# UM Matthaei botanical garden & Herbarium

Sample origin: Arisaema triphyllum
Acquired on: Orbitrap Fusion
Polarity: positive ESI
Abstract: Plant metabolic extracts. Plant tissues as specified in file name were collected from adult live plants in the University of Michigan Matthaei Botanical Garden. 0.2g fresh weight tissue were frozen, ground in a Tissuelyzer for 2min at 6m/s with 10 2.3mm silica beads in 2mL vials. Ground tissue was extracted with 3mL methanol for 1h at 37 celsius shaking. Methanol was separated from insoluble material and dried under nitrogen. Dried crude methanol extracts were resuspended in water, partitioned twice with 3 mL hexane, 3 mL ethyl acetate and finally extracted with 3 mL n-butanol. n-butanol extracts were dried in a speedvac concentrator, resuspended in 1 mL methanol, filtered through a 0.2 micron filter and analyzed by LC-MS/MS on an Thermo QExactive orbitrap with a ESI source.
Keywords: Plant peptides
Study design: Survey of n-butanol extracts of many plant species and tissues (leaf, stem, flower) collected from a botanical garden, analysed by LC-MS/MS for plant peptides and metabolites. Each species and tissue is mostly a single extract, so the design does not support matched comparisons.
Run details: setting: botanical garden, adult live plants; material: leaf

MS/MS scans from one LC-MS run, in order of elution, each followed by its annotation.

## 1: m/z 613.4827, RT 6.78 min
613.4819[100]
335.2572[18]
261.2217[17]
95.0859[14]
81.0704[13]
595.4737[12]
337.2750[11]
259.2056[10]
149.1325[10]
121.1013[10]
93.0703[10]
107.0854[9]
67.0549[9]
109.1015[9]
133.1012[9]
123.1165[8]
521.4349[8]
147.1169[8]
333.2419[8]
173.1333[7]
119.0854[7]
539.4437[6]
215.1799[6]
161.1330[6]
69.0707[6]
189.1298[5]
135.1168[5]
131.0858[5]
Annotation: Ion formula C39H65O5+; adduct and structure open.
Peak formulas, by exact mass: 67.0549: C5H7+ | 69.0707: C5H9+ | 81.0704: C6H9+ | 93.0703: C7H9+ | 95.0859: C7H11+ | 107.0854: C8H11+ | 109.1015: C8H13+ | 119.0854: C9H11+ | 121.1013: C9H13+ | 123.1165: C9H15+ | 131.0858: C10H11+ | 133.1012: C10H13+ | 135.1168: C10H15+ | 147.1169: C11H15+ | 149.1325: C11H17+ | 161.1330: C12H17+ | 173.1333: C13H17+ | 215.1799: C16H23+ | 259.2056: C18H27O+ | 261.2217: C18H29O+ | 333.2419: C21H33O3+ | 335.2572: C21H35O3+ | 337.2750: C21H37O3+ | 521.4349: C36H57O2+ | 539.4437: C36H59O3+ | 595.4737: C39H63O4+ | 613.4819: precursor

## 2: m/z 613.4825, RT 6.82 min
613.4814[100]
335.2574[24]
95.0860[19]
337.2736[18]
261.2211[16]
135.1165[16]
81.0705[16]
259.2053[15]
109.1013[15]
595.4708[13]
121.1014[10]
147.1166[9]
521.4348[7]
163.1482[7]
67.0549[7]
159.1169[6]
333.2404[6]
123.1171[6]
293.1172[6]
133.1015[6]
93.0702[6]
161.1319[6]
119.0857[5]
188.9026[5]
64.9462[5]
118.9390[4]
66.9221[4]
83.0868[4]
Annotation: Ion formula C39H65O5+; adduct and structure open. Likely class: Glycerolipids.
Peak formulas, by exact mass: 67.0549: C5H7+ | 81.0705: C6H9+ | 93.0702: C7H9+ | 95.0860: C7H11+ | 109.1013: C8H13+ | 119.0857: C9H11+ | 121.1014: C9H13+ | 123.1171: C9H15+ | 133.1015: C10H13+ | 135.1165: C10H15+ | 147.1166: C11H15+ | 159.1169: C12H15+ | 161.1319: C12H17+ | 163.1482: C12H19+ | 259.2053: C18H27O+ | 261.2211: C18H29O+ | 335.2574: C21H35O3+ | 337.2736: C21H37O3+ | 521.4348: C36H57O2+ | 595.4708: C39H63O4+ | 613.4814: precursor

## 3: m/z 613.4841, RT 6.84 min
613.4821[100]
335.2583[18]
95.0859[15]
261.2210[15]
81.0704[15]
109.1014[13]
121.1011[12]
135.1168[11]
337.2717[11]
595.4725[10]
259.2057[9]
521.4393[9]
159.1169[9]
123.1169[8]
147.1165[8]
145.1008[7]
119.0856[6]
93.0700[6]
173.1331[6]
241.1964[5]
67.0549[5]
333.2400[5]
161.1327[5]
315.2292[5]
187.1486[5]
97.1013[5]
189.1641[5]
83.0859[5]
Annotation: Likely formula C39H64O5 ([M+H]+, ion C39H65O5+). Likely class: Glycerolipids.
Peak formulas, by exact mass: 67.0549: C5H7+ | 81.0704: C6H9+ | 83.0859: C6H11+ | 93.0700: C7H9+ | 95.0859: C7H11+ | 97.1013: C7H13+ | 109.1014: C8H13+ | 119.0856: C9H11+ | 121.1011: C9H13+ | 123.1169: C9H15+ | 135.1168: C10H15+ | 145.1008: C11H13+ | 147.1165: C11H15+ | 159.1169: C12H15+ | 161.1327: C12H17+ | 173.1331: C13H17+ | 187.1486: C14H19+ | 189.1641: C14H21+ | 259.2057: C18H27O+ | 261.2210: C18H29O+ | 335.2583: C21H35O3+ | 595.4725: C39H63O4+ | 613.4821: precursor

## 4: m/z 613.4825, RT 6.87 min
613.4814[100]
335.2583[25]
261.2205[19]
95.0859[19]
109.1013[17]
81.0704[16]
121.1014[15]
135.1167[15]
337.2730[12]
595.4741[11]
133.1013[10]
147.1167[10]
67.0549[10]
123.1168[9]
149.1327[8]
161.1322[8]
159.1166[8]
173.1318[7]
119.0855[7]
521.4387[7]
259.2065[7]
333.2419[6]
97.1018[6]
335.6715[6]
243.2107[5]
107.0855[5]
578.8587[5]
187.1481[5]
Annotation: Ion formula C39H65O5+; adduct and structure open.
Peak formulas, by exact mass: 67.0549: C5H7+ | 81.0704: C6H9+ | 95.0859: C7H11+ | 97.1018: C7H13+ | 107.0855: C8H11+ | 109.1013: C8H13+ | 119.0855: C9H11+ | 121.1014: C9H13+ | 123.1168: C9H15+ | 133.1013: C10H13+ | 135.1167: C10H15+ | 147.1167: C11H15+ | 149.1327: C11H17+ | 159.1166: C12H15+ | 161.1322: C12H17+ | 173.1318: C13H17+ | 187.1481: C14H19+ | 243.2107: C18H27+ | 259.2065: C18H27O+ | 261.2205: C18H29O+ | 333.2419: C21H33O3+ | 335.2583: C21H35O3+ | 337.2730: C21H37O3+ | 595.4741: C39H63O4+ | 613.4814: precursor

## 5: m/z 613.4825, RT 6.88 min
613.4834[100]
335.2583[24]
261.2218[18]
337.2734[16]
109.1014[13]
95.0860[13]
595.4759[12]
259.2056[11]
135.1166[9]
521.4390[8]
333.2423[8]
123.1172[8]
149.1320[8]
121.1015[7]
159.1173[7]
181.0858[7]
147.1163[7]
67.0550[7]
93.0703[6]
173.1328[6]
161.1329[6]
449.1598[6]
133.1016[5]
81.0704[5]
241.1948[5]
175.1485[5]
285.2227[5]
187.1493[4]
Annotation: Ion formula C39H65O5+; adduct and structure open. Likely class: Glycerolipids.
Peak formulas, by exact mass: 67.0550: C5H7+ | 81.0704: C6H9+ | 93.0703: C7H9+ | 95.0860: C7H11+ | 109.1014: C8H13+ | 121.1015: C9H13+ | 123.1172: C9H15+ | 133.1016: C10H13+ | 135.1166: C10H15+ | 147.1163: C11H15+ | 149.1320: C11H17+ | 159.1173: C12H15+ | 161.1329: C12H17+ | 173.1328: C13H17+ | 175.1485: C13H19+ | 181.0858: C10H13O3+ | 241.1948: C18H25+ | 259.2056: C18H27O+ | 261.2218: C18H29O+ | 333.2423: C21H33O3+ | 335.2583: C21H35O3+ | 337.2734: C21H37O3+ | 613.4834: precursor

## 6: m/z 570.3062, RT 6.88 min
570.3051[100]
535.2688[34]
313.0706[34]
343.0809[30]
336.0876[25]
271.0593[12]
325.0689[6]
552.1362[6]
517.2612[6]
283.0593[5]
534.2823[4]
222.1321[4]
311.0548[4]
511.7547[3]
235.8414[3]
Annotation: Not annotated.

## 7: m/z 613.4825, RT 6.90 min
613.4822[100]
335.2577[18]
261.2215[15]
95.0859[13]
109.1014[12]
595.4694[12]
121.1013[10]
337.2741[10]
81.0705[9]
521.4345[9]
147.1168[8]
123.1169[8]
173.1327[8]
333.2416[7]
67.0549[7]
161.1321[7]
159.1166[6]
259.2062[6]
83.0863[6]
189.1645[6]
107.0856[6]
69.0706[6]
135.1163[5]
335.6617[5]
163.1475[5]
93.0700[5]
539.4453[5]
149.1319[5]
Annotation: Ion formula C39H65O5+; adduct and structure open. Likely class: Glycerolipids.
Peak formulas, by exact mass: 67.0549: C5H7+ | 69.0706: C5H9+ | 81.0705: C6H9+ | 83.0863: C6H11+ | 93.0700: C7H9+ | 95.0859: C7H11+ | 107.0856: C8H11+ | 109.1014: C8H13+ | 121.1013: C9H13+ | 123.1169: C9H15+ | 135.1163: C10H15+ | 147.1168: C11H15+ | 149.1319: C11H17+ | 159.1166: C12H15+ | 161.1321: C12H17+ | 163.1475: C12H19+ | 173.1327: C13H17+ | 189.1645: C14H21+ | 259.2062: C18H27O+ | 261.2215: C18H29O+ | 333.2416: C21H33O3+ | 335.2577: C21H35O3+ | 337.2741: C21H37O3+ | 521.4345: C36H57O2+ | 539.4453: C36H59O3+ | 613.4822: precursor

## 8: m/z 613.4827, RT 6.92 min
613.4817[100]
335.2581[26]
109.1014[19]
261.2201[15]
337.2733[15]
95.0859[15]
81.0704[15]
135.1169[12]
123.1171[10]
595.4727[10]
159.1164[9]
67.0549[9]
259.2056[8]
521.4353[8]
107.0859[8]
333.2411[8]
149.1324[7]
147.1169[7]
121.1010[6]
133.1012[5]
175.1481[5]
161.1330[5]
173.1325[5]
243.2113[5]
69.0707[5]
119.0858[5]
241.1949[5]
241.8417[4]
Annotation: Likely formula C39H64O5 ([M+H]+, ion C39H65O5+). Likely class: Glycerolipids.
Peak formulas, by exact mass: 67.0549: C5H7+ | 69.0707: C5H9+ | 81.0704: C6H9+ | 95.0859: C7H11+ | 107.0859: C8H11+ | 109.1014: C8H13+ | 119.0858: C9H11+ | 121.1010: C9H13+ | 123.1171: C9H15+ | 133.1012: C10H13+ | 135.1169: C10H15+ | 147.1169: C11H15+ | 149.1324: C11H17+ | 159.1164: C12H15+ | 161.1330: C12H17+ | 173.1325: C13H17+ | 175.1481: C13H19+ | 241.1949: C18H25+ | 243.2113: C18H27+ | 259.2056: C18H27O+ | 333.2411: C21H33O3+ | 335.2581: C21H35O3+ | 337.2733: C21H37O3+ | 521.4353: C36H57O2+ | 595.4727: C39H63O4+ | 613.4817: precursor

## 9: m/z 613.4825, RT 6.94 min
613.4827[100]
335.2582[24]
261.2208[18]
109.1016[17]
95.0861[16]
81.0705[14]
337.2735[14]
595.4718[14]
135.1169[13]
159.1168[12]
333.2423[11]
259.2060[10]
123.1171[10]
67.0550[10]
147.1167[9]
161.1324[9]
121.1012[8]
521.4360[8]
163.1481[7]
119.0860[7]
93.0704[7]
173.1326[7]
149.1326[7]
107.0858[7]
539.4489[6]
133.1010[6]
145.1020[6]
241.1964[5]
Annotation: Ion formula C39H65O5+; adduct and structure open. Likely class: Glycerolipids.
Peak formulas, by exact mass: 67.0550: C5H7+ | 81.0705: C6H9+ | 93.0704: C7H9+ | 95.0861: C7H11+ | 107.0858: C8H11+ | 109.1016: C8H13+ | 119.0860: C9H11+ | 121.1012: C9H13+ | 123.1171: C9H15+ | 133.1010: C10H13+ | 135.1169: C10H15+ | 145.1020: C11H13+ | 147.1167: C11H15+ | 149.1326: C11H17+ | 159.1168: C12H15+ | 161.1324: C12H17+ | 163.1481: C12H19+ | 173.1326: C13H17+ | 259.2060: C18H27O+ | 261.2208: C18H29O+ | 333.2423: C21H33O3+ | 335.2582: C21H35O3+ | 337.2735: C21H37O3+ | 521.4360: C36H57O2+ | 595.4718: C39H63O4+ | 613.4827: precursor

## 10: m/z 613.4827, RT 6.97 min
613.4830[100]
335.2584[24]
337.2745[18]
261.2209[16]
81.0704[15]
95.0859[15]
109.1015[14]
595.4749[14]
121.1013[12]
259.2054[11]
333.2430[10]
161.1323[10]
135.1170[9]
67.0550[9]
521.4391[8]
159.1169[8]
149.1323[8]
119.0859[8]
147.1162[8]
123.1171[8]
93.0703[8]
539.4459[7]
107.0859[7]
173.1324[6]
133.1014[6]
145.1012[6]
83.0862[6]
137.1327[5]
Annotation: Ion formula C39H65O5+; adduct and structure open.
Peak formulas, by exact mass: 67.0550: C5H7+ | 81.0704: C6H9+ | 83.0862: C6H11+ | 93.0703: C7H9+ | 95.0859: C7H11+ | 107.0859: C8H11+ | 109.1015: C8H13+ | 119.0859: C9H11+ | 121.1013: C9H13+ | 123.1171: C9H15+ | 133.1014: C10H13+ | 135.1170: C10H15+ | 137.1327: C10H17+ | 145.1012: C11H13+ | 147.1162: C11H15+ | 149.1323: C11H17+ | 159.1169: C12H15+ | 161.1323: C12H17+ | 173.1324: C13H17+ | 259.2054: C18H27O+ | 261.2209: C18H29O+ | 333.2430: C21H33O3+ | 335.2584: C21H35O3+ | 337.2745: C21H37O3+ | 539.4459: C36H59O3+ | 613.4830: precursor

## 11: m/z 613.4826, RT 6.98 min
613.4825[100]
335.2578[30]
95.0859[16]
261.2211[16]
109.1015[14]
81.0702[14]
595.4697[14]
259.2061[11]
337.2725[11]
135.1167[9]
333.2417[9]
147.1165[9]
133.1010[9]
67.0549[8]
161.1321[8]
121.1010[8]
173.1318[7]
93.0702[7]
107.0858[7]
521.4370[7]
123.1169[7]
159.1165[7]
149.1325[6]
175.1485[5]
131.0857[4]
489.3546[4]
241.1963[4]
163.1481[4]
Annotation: Ion formula C39H65O5+; adduct and structure open. Likely class: Glycerolipids.
Peak formulas, by exact mass: 67.0549: C5H7+ | 81.0702: C6H9+ | 93.0702: C7H9+ | 95.0859: C7H11+ | 107.0858: C8H11+ | 109.1015: C8H13+ | 121.1010: C9H13+ | 123.1169: C9H15+ | 131.0857: C10H11+ | 133.1010: C10H13+ | 135.1167: C10H15+ | 147.1165: C11H15+ | 149.1325: C11H17+ | 159.1165: C12H15+ | 161.1321: C12H17+ | 163.1481: C12H19+ | 173.1318: C13H17+ | 175.1485: C13H19+ | 259.2061: C18H27O+ | 261.2211: C18H29O+ | 333.2417: C21H33O3+ | 335.2578: C21H35O3+ | 337.2725: C21H37O3+ | 521.4370: C36H57O2+ | 595.4697: C39H63O4+ | 613.4825: precursor

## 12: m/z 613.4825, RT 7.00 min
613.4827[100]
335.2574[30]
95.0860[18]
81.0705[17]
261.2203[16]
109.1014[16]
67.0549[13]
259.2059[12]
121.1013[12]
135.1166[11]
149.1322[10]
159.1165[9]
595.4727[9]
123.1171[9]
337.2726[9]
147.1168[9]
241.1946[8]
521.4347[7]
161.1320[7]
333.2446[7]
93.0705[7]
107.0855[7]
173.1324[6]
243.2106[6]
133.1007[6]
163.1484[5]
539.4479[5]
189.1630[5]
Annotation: Ion formula C39H65O5+; adduct and structure open. Likely class: Glycerolipids.
Peak formulas, by exact mass: 67.0549: C5H7+ | 81.0705: C6H9+ | 93.0705: C7H9+ | 95.0860: C7H11+ | 107.0855: C8H11+ | 109.1014: C8H13+ | 121.1013: C9H13+ | 123.1171: C9H15+ | 133.1007: C10H13+ | 135.1166: C10H15+ | 147.1168: C11H15+ | 149.1322: C11H17+ | 159.1165: C12H15+ | 161.1320: C12H17+ | 163.1484: C12H19+ | 173.1324: C13H17+ | 189.1630: C14H21+ | 241.1946: C18H25+ | 243.2106: C18H27+ | 259.2059: C18H27O+ | 261.2203: C18H29O+ | 335.2574: C21H35O3+ | 337.2726: C21H37O3+ | 521.4347: C36H57O2+ | 539.4479: C36H59O3+ | 595.4727: C39H63O4+ | 613.4827: precursor
